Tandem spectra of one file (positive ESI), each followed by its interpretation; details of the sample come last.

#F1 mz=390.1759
1) 85.0285/14 C4H5O2+
2) 97.0285/4 C5H5O2+
3) 107.0492/45 C7H7O+
4) 127.0390/5 C6H7O3+
5) 133.0649/44 C9H9O+
6) 137.0601/7 C8H9O2+
7) 145.0500/6 C6H9O4+
8) 147.0803/9 C10H11O+
9) 161.0600/7 C10H9O2+
10) 175.0754/100 C11H11O2+
11) 193.0861/41 C11H13O3+ (loss of C6H15NO6)
12) 203.0705/3
13) 211.0968/6 C11H15O4+ (loss of C6H13NO5)
-> Likely formula C17H24O9 ([M+NH4]+, ion C17H28NO9+). Likely class: Fatty Acyls. Confidence 0.99. Retention 200 s.

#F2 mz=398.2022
1) 81.0699/34 C6H9+
2) 85.0285/2
3) 91.0391/3
4) 99.0806/5 C6H11O+
5) 103.0390/34 C4H7O3+
6) 109.0650/2
7) 127.0755/42 C7H11O2+
8) 145.0860/32 C7H13O3+
9) 201.1123/100 C10H17O4+ (loss of C6H15NO6)
-> Likely formula C16H28O10 ([M+NH4]+, ion C16H32NO10+). Confidence 0.83. Retention 201 s.

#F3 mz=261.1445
1) 72.0807/4
2) 84.0445/34 C4H6NO+ (loss of C7H15NO4)
3) 84.0811/2
4) 86.0965/100 C5H12N+ (loss of C6H9NO5)
5) 120.0809/25
6) 130.0499/25 C5H8NO3+ (loss of C6H13NO2)
7) 132.1020/81 C6H14NO2+ (loss of C5H7NO3)
8) 175.1193/7
9) 190.9534/2
10) 197.1285/3
11) 198.1127/26 C10H16NO3+ (loss of CH5NO2)
12) 244.1184/15 C11H18NO5+ (loss of NH3)
-> gamma-Glutamylleucine, C11H20N2O5, [M+H]+, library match (level 2). SMILES CC(C)CC(N=C(O)CCC(N)C(=O)O)C(=O)O A positional isomer or stereoisomer could give the same spectrum. Compound class: Organic acids and derivatives / Carboxylic acids and derivatives. Retention 201 s.

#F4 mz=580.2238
1) 85.0284/7 C4H5O2+
2) 127.0388/3
3) 143.0493/5 C10H7O+
4) 145.0494/4
5) 161.0597/79 C10H9O2+
6) 175.0754/52 C11H11O2+
7) 179.0702/7 C10H11O3+
8) 189.0545/2
9) 203.0703/14 C12H11O3+
10) 221.0808/100 C12H13O4+
-> Likely formula C24H34O15 ([M+NH4]+, ion C24H38NO15+). Confidence 0.99. Retention 202 s.

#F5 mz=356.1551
1) 69.0336/12 C4H5O+
2) 73.0648/16 C4H9O+
3) 81.0334/5 C5H5O+
4) 85.0285/87 C4H5O2+
5) 87.0077/21 C3H3O3+
6) 97.0285/24 C5H5O2+
7) 99.0441/9 C5H7O2+
8) 105.0183/100 C3H5O4+
9) 109.0285/24 C6H5O2+
10) 127.0390/83 C6H7O3+
11) 145.0496/36 C6H9O4+
12) 159.0289/14 C6H7O5+ (loss of C7H19NO5)
13) 189.0397/6 C7H9O6+ (loss of C6H17NO4)
14) 231.0500/17
-> Likely formula C13H22O10 ([M+NH4]+, ion C13H26NO10+). Confidence 0.97. Retention 202 s.

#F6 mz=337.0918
1) 86.0966/3
2) 143.0491/10 C10H7O+ (loss of C6H10O7)
3) 160.0522/5
4) 161.0597/100 C10H9O2+ (loss of C6H8O6)
5) 175.0754/77 C11H11O2+ (loss of C5H6O6)
6) 203.0704/13 C12H11O3+ (loss of C4H6O5)
-> Ion formula C16H17O8+; adduct and structure open. Confidence 0.99. Retention 203 s.

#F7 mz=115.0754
1) 55.0545/2
2) 57.0338/6 C3H5O+ (loss of C3H6O)
3) 67.0544/3
4) 69.0700/100 C5H9+ (loss of CH2O2)
5) 70.0653/3
6) 71.0292/11
7) 72.0278/3
8) 73.0648/17 C4H9O+ (loss of C2H2O)
9) 79.0543/10 C6H7+ (loss of 2 H2O)
10) 80.0345/3
11) 97.0649/63 C6H9O+ (loss of H2O)
12) 115.0755/19 C6H11O2+ precursor
-> Likely formula C6H10O2 ([M+H]+, ion C6H11O2+). Confidence 0.96. Retention 204 s.

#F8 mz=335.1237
1) 87.0553/14 C3H7N2O+
2) 88.0393/10 C3H6NO2+
3) 96.0443/7 C5H6NO+
4) 133.0609/47 C4H9N2O3+
5) 161.0597/76 C10H9O2+ (loss of C6H10N2O4)
6) 175.0755/87 C11H11O2+ (loss of C5H8N2O4)
7) 203.0702/100 C12H11O3+ (loss of C4H8N2O3)
8) 229.0861/18 C14H13O3+ (loss of C2H6N2O3)
9) 230.0810/9 C13H12NO3+ (loss of C3H7NO3)
10) 246.1129/4
11) 248.0923/6 C13H14NO4+ (loss of C3H5NO2)
12) 272.0917/22 C15H14NO4+ (loss of CH5NO2)
13) 290.1034/7 C15H16NO5+ (loss of CH3NO)
14) 318.0963/5
-> Likely formula C16H18N2O6 ([M+H]+, ion C16H19N2O6+). Confidence 0.81. Retention 205 s.
Chance of each structure for C16H18N2O6 [M+H]+: COc1cc(C=CC=CC(=O)NC(CC(N)=O)C(=O)O)ccc1O (in silico): 0.13; not listed: 0.87

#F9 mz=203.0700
1) 70.0654/1
2) 84.0806/3
3) 115.0541/10 C9H7+ (loss of C3H4O3)
4) 116.0595/1
5) 120.0808/6
6) 130.0861/1
7) 143.0494/12 C10H7O+ (loss of C2H4O2)
8) 147.0800/3 C10H11O+ (loss of C2O2)
9) 160.0518/9 C10H8O2+•
10) 161.0600/9 C10H9O2+ (loss of C2H2O)
11) 171.0444/14 C11H7O2+ (loss of CH4O)
12) 175.0753/17 C11H11O2+ (loss of CO)
13) 188.0466/8 C11H8O3+•
14) 203.0702/100 C12H11O3+ precursor
-> Precursor ion composition C12H11O3+; no structure assigned. Co-elutes with F8, which gives this ion as a fragment: possibly formed in the source. Retention 205 s.

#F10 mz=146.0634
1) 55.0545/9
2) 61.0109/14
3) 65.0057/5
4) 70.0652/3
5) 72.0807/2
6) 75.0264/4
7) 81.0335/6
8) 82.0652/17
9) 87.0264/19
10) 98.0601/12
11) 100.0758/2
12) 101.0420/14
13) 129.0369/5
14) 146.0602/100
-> Unknown. Retention 206 s.

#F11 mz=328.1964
1) 59.0494/13 C3H7O+
2) 73.0648/100 C4H9O+
3) 85.0285/5 C4H5O2+
4) 86.0965/8
5) 116.0707/7
6) 117.0911/8 C6H13O2+
7) 131.1068/14 C7H15O2+ (loss of C6H15NO6)
8) 149.1172/27 C7H17O3+ (loss of C6H13NO5)
9) 185.1650/5
-> Likely formula C13H26O8 ([M+NH4]+, ion C13H30NO8+). Confidence 0.97. Retention 206 s.

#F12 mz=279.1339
1) 72.0808/23 C4H10N+
2) 89.1073/28 C4H13N2+ (loss of C10H6O4)
3) 115.0864/2
4) 116.0706/7 C5H10NO2+ (loss of C9H9NO2)
5) 149.0232/2
6) 169.0794/3
7) 173.0232/2
8) 191.0339/100 C10H7O4+ (loss of C4H12N2)
9) 215.0848/18
10) 244.0969/9 C14H14NO3+ (loss of H2O + NH3)
11) 261.1227/5 C14H17N2O3+ (loss of H2O)
12) 262.1074/16 C14H16NO4+ (loss of NH3)
13) 279.1336/12 C14H19N2O4+ precursor
-> Likely formula C14H18N2O4 ([M+H]+, ion C14H19N2O4+). Likely class: Cinnamic acids and derivatives. Confidence 0.98. Retention 207 s.
Chance of each structure for C14H18N2O4 [M+H]+: NCCCCNC(=O)C=Cc1ccc(O)c(C(=O)O)c1 (in silico): 0.12; not listed: 0.88

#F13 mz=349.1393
1) 83.0494/2
2) 83.0603/3
3) 84.0444/6 C4H6NO+
4) 99.0804/5 C6H11O+
5) 101.0710/4
6) 129.0659/17 C5H9N2O2+
7) 130.0499/20 C5H8NO3+
8) 147.0764/18 C5H11N2O3+
9) 153.1274/6 C10H17O+ (loss of C7H4N2O5)
10) 161.0597/34 C10H9O2+ (loss of C7H12N2O4)
11) 175.0754/47 C11H11O2+ (loss of C6H10N2O4)
12) 203.0703/100 C12H11O3+ (loss of C5H10N2O3)
13) 220.0966/5 C12H14NO3+ (loss of C5H7NO3)
14) 286.1076/3
-> Likely formula C17H20N2O6 ([M+H]+, ion C17H21N2O6+). Likely class: Carboxylic acids and derivatives. Confidence 0.96. Retention 210 s.
Chance of each structure for C17H20N2O6 [M+H]+: COc1cc(C=CC=CC(=O)NC(CCC(N)=O)C(=O)O)ccc1O (in silico): 0.13; COc1ccc(C=CC=CC(=O)NC(CCC(N)=O)C(=O)O)cc1O (in silico): 0.06; not listed: 0.81

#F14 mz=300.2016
1) 70.0653/10
2) 86.0964/9
3) 89.0597/100 C4H9O2+
4) 116.0707/28
5) 133.0860/59 C6H13O3+ (loss of C6H17NO4)
6) 141.1023/3
7) 157.1337/17
8) 177.1122/12
9) 187.1080/4
10) 283.1752/10 C12H27O7+ (loss of NH3)
-> Ion formula C12H30NO7+; adduct and structure open. Likely class: Organooxygen compounds. Confidence 1.00. Retention 210 s.

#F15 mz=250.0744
1) 69.0336/45 C4H5O+ (loss of C5H11NO4S)
2) 76.0216/29 C2H6NS+ (loss of C7H10O5)
3) 118.0321/59 C4H8NOS+ (loss of C5H8O4)
4) 119.0162/39 C4H7O2S+ (loss of C5H9NO3)
5) 129.0546/52 C6H9O3+ (loss of C3H7NO2S)
6) 143.1305/33
7) 144.0478/100 C6H10NOS+ (loss of C3H6O4)
8) 146.0271/26 C5H8NO2S+ (loss of C4H8O3)
9) 162.0583/42 C6H12NO2S+ (loss of C3H4O3)
10) 168.0479/35 C8H10NOS+ (loss of CH6O4)
11) 186.0583/33 C8H12NO2S+ (loss of CH2O2 + H2O)
12) 190.0533/23 C7H12NO3S+ (loss of C2H4O2)
13) 191.0373/37 C7H11O4S+ (loss of C2H5NO)
14) 204.0689/33 C8H14NO3S+ (loss of CH2O2)
-> Likely formula C9H15NO5S ([M+H]+, ion C9H16NO5S+). Likely class: Carboxylic acids and derivatives. Confidence 0.96. Retention 211 s.
Chance of each structure for C9H15NO5S [M+H]+: CC(=O)NC(CSCC(C)C(=O)O)C(=O)O: 0.35; 3-[(2R)-2-acetamido-2-carboxyethyl]sulfanylbutanoic acid, CC(=O)NC(CSC(C)CC(=O)O)C(=O)O: 0.26; not listed: 0.39

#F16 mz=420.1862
1) 85.0284/15 C4H5O2+
2) 97.0284/4 C5H5O2+
3) 127.0390/5
4) 137.0597/71 C8H9O2+
5) 145.0495/7 C6H9O4+
6) 145.0647/2
7) 163.0753/52 C10H11O2+
8) 177.0910/15 C11H13O2+
9) 205.0859/100 C12H13O3+
10) 223.0964/57 C12H15O4+ (loss of C6H15NO6)
-> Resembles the [M+NH4]+ spectrum of Benzenepentanoic acid, beta-(hexopyranosyloxy)- (O=C(O)CC(CCc1ccccc1)OC1OC(CO)C(O)C(O)C1O, m/z 374.1809); the precursor differs by +CH2O2. Ion C18H30NO10+, neutral C18H26O10. Treat the relationship as a lead only. Retention 211 s.

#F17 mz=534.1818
1) 86.0965/6
2) 132.1020/9
3) 143.0491/3
4) 161.0597/100 C10H9O2+
5) 175.0754/74 C11H11O2+
6) 203.0702/20 C12H11O3+
7) 221.0811/8 C12H13O4+
-> Level 4: C22H32NO14+. Retention 212 s.

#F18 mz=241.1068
1) 97.0284/3
2) 131.0492/13 C9H7O+ (loss of C3H10O4)
3) 137.0598/100 C8H9O2+ (loss of C4H8O3)
4) 145.0647/22 C10H9O+ (loss of C2H8O4)
5) 163.0753/62 C10H11O2+ (loss of C2H6O3)
6) 172.0387/2
7) 177.0910/45 C11H13O2+ (loss of CH2O2 + H2O)
8) 187.0439/9
9) 199.0620/15
10) 205.0860/50 C12H13O3+ (loss of 2 H2O)
11) 208.0676/23
12) 221.0576/2
13) 223.0974/2
-> Ion formula C12H17O5+; adduct and structure open. Confidence 1.00. Retention 212 s.

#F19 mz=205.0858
1) 117.0699/30 C9H9+ (loss of C3H4O3)
2) 131.0492/17 C9H7O+ (loss of C3H6O2)
3) 137.0598/13 C8H9O2+ (loss of C4H4O)
4) 145.0648/100 C10H9O+ (loss of C2H4O2)
5) 146.0601/4
6) 163.0754/36 C10H11O2+ (loss of C2H2O)
7) 177.0910/67 C11H13O2+ (loss of CO)
8) 188.0707/9
9) 205.0859/24 C12H13O3+ precursor
-> Ion formula C12H13O3+; adduct and structure open. Confidence 1.00. Retention 213 s.

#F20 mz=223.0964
1) 117.0701/8 C9H9+ (loss of C3H6O4)
2) 131.0492/26 C9H7O+ (loss of C3H8O3)
3) 137.0600/11 C8H9O2+ (loss of C4H6O2)
4) 137.0965/5 C9H13O+ (loss of C3H2O3)
5) 145.0648/53 C10H9O+ (loss of C2H6O3)
6) 163.0753/82 C10H11O2+ (loss of C2H4O2)
7) 163.1123/3
8) 167.0708/5 C9H11O3+ (loss of C3H4O)
9) 177.0910/100 C11H13O2+ (loss of CH2O2)
10) 205.0859/91 C12H13O3+ (loss of H2O)
-> Ion formula C12H15O4+; adduct and structure open. Confidence 1.00. Retention 215 s.

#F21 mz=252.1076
1) 71.0492/16 C4H7O+ (loss of C5H11NO6)
2) 84.0806/2
3) 85.0649/6 C5H9O+ (loss of C4H9NO6)
4) 89.0234/11 C3H5O3+ (loss of C6H13NO4)
5) 95.0490/3
6) 113.0597/55 C6H9O2+ (loss of C3H9NO5)
7) 131.0703/100 C6H11O3+ (loss of C3H7NO4)
8) 148.9770/5
-> Ion formula C9H18NO7+; adduct and structure open. Confidence 1.00. Retention 215 s.

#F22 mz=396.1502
1) 69.0336/11 C4H5O+
2) 73.0285/5 C3H5O2+
3) 81.0335/6 C5H5O+
4) 85.0284/81 C4H5O2+
5) 87.0077/14 C3H3O3+
6) 97.0285/34 C5H5O2+
7) 99.0441/13 C5H7O2+
8) 105.0183/69 C3H5O4+
9) 109.0285/28 C6H5O2+
10) 127.0390/100 C6H7O3+
11) 145.0496/49 C6H9O4+
12) 147.0289/5 C5H7O5+
13) 159.0288/27 C6H7O5+
14) 231.0500/18 C9H11O7+ (loss of C6H15NO4)
-> Likely formula C15H22O11 ([M+NH4]+, ion C15H26NO11+). Confidence 0.99. Retention 218 s.

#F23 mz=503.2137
1) 58.0655/7 C3H8N+
2) 74.0601/55 C3H8NO+
3) 136.0758/57 C8H10NO+
4) 165.0551/9 C9H9O3+
5) 182.0812/63 C9H12NO3+
6) 193.0972/100 C10H13N2O2+
7) 219.1127/8 C12H15N2O2+
8) 221.0921/33 C11H13N2O3+
9) 237.1233/14 C12H17N2O3+
10) 265.1179/24 C13H17N2O4+
11) 283.1286/29 C13H19N2O5+
12) 293.1127/13 C14H17N2O5+
13) 322.1397/12 C15H20N3O5+ (loss of C9H11NO3)
14) 428.1835/8
-> Likely formula C24H30N4O8 ([M+H]+, ion C24H31N4O8+). Likely class: Polypeptides. Confidence 1.00. Retention 220 s.
Chance of each structure for C24H30N4O8 [M+H]+: CC(O)C(NC(=O)C(Cc1ccc(O)cc1)NC(=O)CN)C(=O)NC(Cc1ccc(O)cc1)C(=O)O (in silico): 0.22; not listed: 0.78

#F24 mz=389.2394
1) 72.0808/100 C4H10N+
2) 86.0964/63 C5H12N+
3) 107.0492/80 C7H7O+
4) 108.0524/39
5) 116.0704/29 C5H10NO2+
6) 131.0815/22 C5H11N2O2+
7) 132.1020/80 C6H14NO2+
8) 159.0766/88 C6H11N2O3+
9) 159.1131/51 C7H15N2O2+
10) 169.0974/86 C8H13N2O2+
11) 187.1078/23 C8H15N2O3+
12) 196.0607/24 C9H10NO4+ (loss of C8H23N3O2)
13) 203.1394/79 C9H19N2O3+ (loss of C8H14N2O3)
14) 240.1347/30 C11H18N3O3+ (loss of C6H15NO3)
-> Likely formula C17H32N4O6 ([M+H]+, ion C17H33N4O6+). Likely class: Polypeptides. Confidence 0.97. Retention 220 s.

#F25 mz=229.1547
1) 83.0855/5 C6H11+ (loss of C5H10N2O3)
2) 84.0444/12 C4H6NO+ (loss of C7H15NO2)
3) 100.1121/100 C6H14N+ (loss of C5H7NO3)
4) 130.0499/24 C5H8NO3+ (loss of C6H13N)
5) 183.1492/21 C10H19N2O+ (loss of CH2O2)
6) 212.1281/68 C11H18NO3+ (loss of NH3)
7) 229.1546/37 C11H21N2O3+ precursor
-> Likely formula C11H20N2O3 ([M+H]+, ion C11H21N2O3+). Confidence 0.99. Retention 221 s.
Chance of each structure for C11H20N2O3 [M+H]+: 2-amino-5-(cyclohexylamino)-5-oxopentanoic acid, NC(CCC(=O)NC1CCCCC1)C(=O)O: 0.49; not listed: 0.51

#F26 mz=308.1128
1) 60.0446/14 C2H6NO+
2) 88.0393/9 C3H6NO2+
3) 106.0499/56 C3H8NO3+
4) 143.0491/4
5) 160.0520/4
6) 161.0597/87 C10H9O2+ (loss of C5H9NO4)
7) 175.0754/100 C11H11O2+ (loss of C4H7NO4)
8) 177.0909/3
9) 203.0702/27 C12H11O3+ (loss of C3H7NO3)
10) 290.1025/2
-> Likely formula C15H17NO6 ([M+H]+, ion C15H18NO6+). Likely class: Carboxylic acids and derivatives. Confidence 0.88. Retention 221 s.

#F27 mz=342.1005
1) 117.0911/10 C6H13O2+
2) 143.0493/8 C10H7O+ (loss of C5H13NO5S)
3) 147.0441/3
4) 161.0597/100 C10H9O2+ (loss of C5H11NO4S)
5) 175.0754/61 C11H11O2+ (loss of C4H9NO4S)
6) 176.0429/4
7) 179.0703/14 C10H11O3+ (loss of C5H9NO3S)
8) 189.0549/5 C11H9O3+ (loss of C4H11NO3S)
9) 195.1126/2
10) 203.0698/4 C12H11O3+ (loss of C3H9NO3S)
11) 207.0647/3
12) 208.0686/5
13) 221.0808/40 C12H13O4+ (loss of C3H7NO2S)
-> Ion formula C15H20NO6S+; adduct and structure open. Likely class: Carboxylic acids and derivatives. Confidence 1.00. Retention 221 s.

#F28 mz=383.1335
1) 69.0336/7 C4H5O+
2) 97.0284/3
3) 127.0391/6 C6H7O3+
4) 143.0490/5 C10H7O+
5) 161.0597/100 C10H9O2+
6) 163.0753/6 C10H11O2+
7) 175.0754/54 C11H11O2+
8) 203.0702/15 C12H11O3+ (loss of C6H12O6)
9) 217.0861/6 C13H13O3+ (loss of C5H10O6)
10) 221.0806/13 C12H13O4+ (loss of C6H10O5)
11) 231.1017/3
12) 245.0807/4 C14H13O4+ (loss of C4H10O5)
13) 299.0910/4 C17H15O5+ (loss of CH8O4)
14) 305.1020/14 C16H17O6+ (loss of C2H6O3)
-> Ion formula C18H23O9+; adduct and structure open. Confidence 0.99. Retention 221 s.

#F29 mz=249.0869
1) 69.0336/22 C4H5O+ (loss of C8H8N2O3)
2) 85.0284/36 C4H5O2+ (loss of C8H8N2O2)
3) 87.0076/16 C3H3O3+ (loss of C9H10N2O)
4) 88.0394/17 C3H6NO2+ (loss of C9H7NO2)
5) 97.0285/16 C5H5O2+ (loss of C7H8N2O2)
6) 127.0391/18 C6H7O3+ (loss of C6H6N2O)
7) 134.0601/43 C8H8NO+ (loss of C4H5NO3)
8) 146.0597/27 C9H8NO+ (loss of C3H5NO3)
9) 162.0550/91 C9H8NO2+ (loss of C3H5NO2)
10) 175.0867/52 C10H11N2O+ (loss of C2H2O3)
11) 185.0709/17 C11H9N2O+ (loss of CH2O2 + H2O)
12) 203.0816/23 C11H11N2O2+ (loss of CH2O2)
13) 221.0924/30 C11H13N2O3+ (loss of CO)
14) 249.0869/100 C12H13N2O4+ precursor
-> Ion formula C12H13N2O4+; adduct and structure open. Confidence 0.99. Retention 223 s.
Chance of each structure for C12H12N2O4 [M+H]+: 2-formamido-3-(5-hydroxy-1H-indol-3-yl)propanoic acid, O=CNC(Cc1c[nH]c2ccc(O)cc12)C(=O)O: 0.43; not listed: 0.57

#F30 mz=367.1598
1) 55.0545/8 C4H7+
2) 69.0336/7 C4H5O+
3) 81.0336/6 C5H5O+
4) 83.0856/100 C6H11+
5) 85.0285/35 C4H5O2+
6) 87.0078/11 C3H3O3+
7) 97.0285/13 C5H5O2+
8) 101.0962/90 C6H13O+
9) 105.0183/35 C3H5O4+
10) 109.0285/15 C6H5O2+
11) 119.1068/7 C6H15O2+
12) 127.0390/38 C6H7O3+
13) 145.0495/11 C6H9O4+
14) 159.0288/6 C6H7O5+
-> Likely formula C15H26O10 ([M+H]+, ion C15H27O10+). Likely class: Fatty Acyls. Confidence 0.99. Retention 224 s.

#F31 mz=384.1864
1) 55.0545/5 C4H7+
2) 69.0336/5 C4H5O+
3) 83.0856/62 C6H11+
4) 85.0284/28 C4H5O2+
5) 87.0078/6 C3H3O3+
6) 97.0285/11 C5H5O2+
7) 99.0441/5 C5H7O2+
8) 101.0962/100 C6H13O+
9) 105.0184/36 C3H5O4+
10) 109.0285/12 C6H5O2+
11) 119.1067/15 C6H15O2+
12) 127.0391/39 C6H7O3+
13) 145.0496/16 C6H9O4+
14) 231.0500/8
-> Likely formula C15H26O10 ([M+NH4]+, ion C15H30NO10+). Likely class: Fatty Acyls. Confidence 0.99. Retention 224 s.

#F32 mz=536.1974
1) 85.0284/5 C4H5O2+
2) 89.0233/10 C3H5O3+
3) 127.0390/2
4) 135.0289/4 C4H7O5+
5) 137.0598/14 C8H9O2+
6) 145.0495/3
7) 145.0648/2
8) 163.0753/32 C10H11O2+
9) 177.0910/16 C11H13O2+
10) 205.0860/100 C12H13O3+
11) 223.0964/52 C12H15O4+
-> Likely formula C22H30O14 ([M+NH4]+, ion C22H34NO14+). Confidence 0.99. Retention 224 s.

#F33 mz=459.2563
1) 72.0808/53 C4H10N+
2) 86.0965/15 C5H12N+
3) 87.0554/25 C3H7N2O+
4) 184.0720/26 C7H10N3O3+
5) 185.1650/11 C10H21N2O+
6) 195.0405/10
7) 201.0977/15 C7H13N4O3+
8) 212.0667/45 C8H10N3O4+
9) 229.0931/100 C8H13N4O4+
10) 266.1131/13 C12H16N3O4+ (loss of C7H19N3O3)
11) 283.1401/10 C12H19N4O4+ (loss of C7H16N2O3)
12) 294.1078/10
13) 311.1347/12 C13H19N4O5+ (loss of C6H16N2O2)
14) 328.1606/20
-> Likely formula C19H34N6O7 ([M+H]+, ion C19H35N6O7+). Likely class: Polypeptides. Confidence 1.00. Retention 225 s.
Chance of each structure for C19H34N6O7 [M+H]+: CC(C)CC(NC(=O)C(NC(=O)C(CC(N)=O)NC(=O)C(N)CC(N)=O)C(C)C)C(=O)O (in silico): 0.12; CCC(C)C(NC(=O)C(NC(=O)C(CC(N)=O)NC(=O)C(N)CC(N)=O)C(C)C)C(=O)O (in silico): 0.04; not listed: 0.84

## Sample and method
Organism or sample type: Arabidopsis thaliana
MS platform: Q Exactive
Study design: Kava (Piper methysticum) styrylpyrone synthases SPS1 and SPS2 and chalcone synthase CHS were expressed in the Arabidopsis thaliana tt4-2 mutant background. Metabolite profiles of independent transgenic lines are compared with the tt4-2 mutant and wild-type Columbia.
Run details: genotype: tt4-2 mutant expressing kava SPS1
Project: Expression of kava SPS1, SPS2, and CHS in Arabidopsis thaliana
